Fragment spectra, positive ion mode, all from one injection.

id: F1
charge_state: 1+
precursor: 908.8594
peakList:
  579.5405: 18
  607.5895: 100
  635.6567: 17
  663.6982: 5  # C45H91O2+
ID: The ion is C57H114NO6+. Class: Glycerolipids. Confidence 1.00. Retention time: 4404 s.

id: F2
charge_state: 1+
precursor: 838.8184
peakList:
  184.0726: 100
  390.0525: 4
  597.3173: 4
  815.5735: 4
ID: Not annotated. Retention time: 4405 s.

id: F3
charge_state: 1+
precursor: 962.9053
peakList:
  95.0854: 43  # C7H11+
  97.1011: 28  # C7H13+
  109.1009: 32  # C8H13+
  121.1010: 17  # C9H13+
  123.1165: 21  # C9H15+
  137.1320: 14  # C10H17+
  265.2522: 16  # C18H33O+
  549.4858: 25  # C35H65O4+
  577.5178: 65  # C37H69O4+
  605.5477: 20  # C39H73O4+
  661.6103: 28  # C43H81O4+
  663.6272: 100  # C43H83O4+
  689.6427: 90  # C45H85O4+
  691.6579: 51  # C45H87O4+
ID: [M+NH4]+ of TG 58:1, C61H116O6 (rule-based lipid annotation). Retention time: 4442 s.

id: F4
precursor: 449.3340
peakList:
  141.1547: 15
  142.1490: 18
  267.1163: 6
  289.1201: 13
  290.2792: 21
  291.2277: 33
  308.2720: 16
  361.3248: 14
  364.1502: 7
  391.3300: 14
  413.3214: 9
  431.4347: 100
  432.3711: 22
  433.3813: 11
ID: No annotation. Retention time: 4608 s.

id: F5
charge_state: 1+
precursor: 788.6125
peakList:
  184.0736: 100  # C5H15NO4P+
  408.4334: 4
  487.3357: 4
  510.7068: 5
  533.0326: 4
  546.3688: 4
  647.6202: 26
  665.6272: 4
  700.7261: 5
  728.6997: 5
  745.5867: 39
  770.1892: 5
  770.8762: 10
  771.7805: 11
ID: Lipid: PC 36:1 (C44H86NO8P, [M+H]+). Retention time: 4864 s.

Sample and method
Source: Mus musculus
Mass spectrometer: LTQ Orbitrap Velos
This injection: extract: MPLEx chloroform/methanol, lipid phase; time: 4 days; material: brain cortex; strain: C57BL/6J; treatment: mock (PBS); method: LC-MS/MS lipidomics, positive mode, C18 150 mm
Dataset: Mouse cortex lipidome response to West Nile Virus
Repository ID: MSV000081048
